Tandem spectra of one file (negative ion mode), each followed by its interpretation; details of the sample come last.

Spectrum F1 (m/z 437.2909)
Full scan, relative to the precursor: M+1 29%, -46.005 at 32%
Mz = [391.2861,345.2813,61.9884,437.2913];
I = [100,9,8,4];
label = ["C24H39O4- (CH2O2 lost)","C23H37O2- (C2H4O4 lost)","","C25H41O6- (precursor)"]
ID: [M+HCOO]-, C24H40O4, CC(CCC(=O)O)C1CCC2C3CCC4CC(O)CCC4(C)C3CC(O)C12C, Deoxycholic acid [level 2] Alternative with the same formula: Isodeoxycholic acid (CC(CCC(=O)O)C1CCC2C3C(O)CC4CCCCC4(C)C3CC(O)C12C). RT = 1.3 min Collision energy 53.

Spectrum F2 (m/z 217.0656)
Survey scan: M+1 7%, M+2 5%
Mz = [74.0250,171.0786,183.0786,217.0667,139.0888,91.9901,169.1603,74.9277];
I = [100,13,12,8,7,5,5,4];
label = ["C2H4NO2- (C6H9NOS lost)","C7H11N2O3- (CH2S lost)","C8H11N2O3- (H2S lost)","C8H13N2O3S- (precursor)","C7H11N2O- (CH2O2S lost)","","",""]
ID: C8H13N2O3S-; most likely C8H14N2O3S as [M-H]-. No structure assigned. Likely class: Carboxylic acids and derivatives. RT = 1.6 min Collision energy 53.
Chance of each structure for C8H14N2O3S [M-H]-: CC1(C)SCNC1C(=O)NCC(=O)O (in silico) 0.15; other 0.85

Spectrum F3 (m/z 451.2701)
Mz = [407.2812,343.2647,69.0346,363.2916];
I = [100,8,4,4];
label = ["C24H39O5- (CO2 lost)","C23H35O2- (C2H4O5 lost)","",""]
ID: The ion is C25H39O7-. Likely class: Steroids and steroid derivatives. RT = 1.5 min Collision energy 53.

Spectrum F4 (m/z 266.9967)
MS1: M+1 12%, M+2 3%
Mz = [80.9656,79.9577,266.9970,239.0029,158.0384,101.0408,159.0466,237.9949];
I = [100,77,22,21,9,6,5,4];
label = ["HO3S- (C11H6O3 lost)","","C11H7O6S- (precursor)","C10H7O5S- (CO lost)","","C8H5- (C3H2O6S lost)","",""]
ID: C11H7O6S-; most likely C11H8O6S as [M-H]-. No structure assigned. RT = 1.4 min Collision energy 53.

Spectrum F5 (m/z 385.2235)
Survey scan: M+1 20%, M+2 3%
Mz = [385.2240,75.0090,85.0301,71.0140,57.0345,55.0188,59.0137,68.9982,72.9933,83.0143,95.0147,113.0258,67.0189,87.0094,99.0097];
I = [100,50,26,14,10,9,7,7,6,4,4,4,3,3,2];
label = ["C20H33O7- (precursor)","C2H3O3-","C4H5O2-","C3H3O2-","C3H5O-","C3H3O-","C2H3O2-","C3HO2-","C2HO3-","C4H3O2-","C5H3O2-","","C4H3O-","C3H3O3-","C4H3O3-"]
ID: Tentative composition C20H33O7-. RT = 1.6 min Collision energy 53.

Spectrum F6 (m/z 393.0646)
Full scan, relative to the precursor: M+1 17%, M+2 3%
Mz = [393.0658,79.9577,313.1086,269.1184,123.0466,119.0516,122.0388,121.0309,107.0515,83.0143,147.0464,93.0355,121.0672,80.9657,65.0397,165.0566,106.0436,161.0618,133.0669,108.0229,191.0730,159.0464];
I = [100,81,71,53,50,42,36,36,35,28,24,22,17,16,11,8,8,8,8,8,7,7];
label = ["C18H17O8S- (precursor)","","C18H17O5- (SO3 lost)","C17H17O3- (CO5S lost)","","","","","","C4H3O2-","","C6H5O-","","HO3S-","C5H5-","C9H9O3-","","C10H9O2-","C9H9O-","","",""]
ID: C18H17O8S-; most likely C18H18O8S as [M-H]-. No structure assigned. Likely class: Furanoid lignans. RT = 1.5 min Collision energy 53.

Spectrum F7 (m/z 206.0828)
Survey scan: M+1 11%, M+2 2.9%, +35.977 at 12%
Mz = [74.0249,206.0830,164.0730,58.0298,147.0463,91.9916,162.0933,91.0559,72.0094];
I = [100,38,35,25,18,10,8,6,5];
label = ["C2H4NO2- glycinate","C11H12NO3- (precursor)","","C2H4NO- (C9H8O2 lost)","","","C10H12NO- (CO2 lost)","C7H7- from *Cc1ccccc1","C2H2NO2- (C9H10O lost)"]
ID: C11H13NO3, seen as [M-H]-; assigned to N-acetylphenylalanine, CC(=O)NC(Cc1ccccc1)C(=O)O. Likely class: Carboxylic acids and derivatives. RT = 1.4 min Collision energy 53.
Chance of each structure for C11H13NO3 [M-H]-: N-acetylphenylalanine, CC(=O)NC(Cc1ccccc1)C(=O)O 0.97; other 0.03

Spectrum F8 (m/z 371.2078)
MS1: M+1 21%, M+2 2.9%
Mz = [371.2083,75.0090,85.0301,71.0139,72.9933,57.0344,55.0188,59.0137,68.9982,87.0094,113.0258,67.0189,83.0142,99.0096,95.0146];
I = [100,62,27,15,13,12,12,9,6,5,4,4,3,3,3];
label = ["C19H31O7- (precursor)","C2H3O3-","C4H5O2-","C3H3O2-","C2HO3-","C3H5O-","C3H3O-","C2H3O2-","C3HO2-","C3H3O3-","","C4H3O-","C4H3O2-","C4H3O3-","C5H3O2-"]
ID: Tentative composition C19H31O7-. RT = 1.6 min Collision energy 53.

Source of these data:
Acquired on: Thermo Q Exactive Orbitrap
Run type: pooled QC
Run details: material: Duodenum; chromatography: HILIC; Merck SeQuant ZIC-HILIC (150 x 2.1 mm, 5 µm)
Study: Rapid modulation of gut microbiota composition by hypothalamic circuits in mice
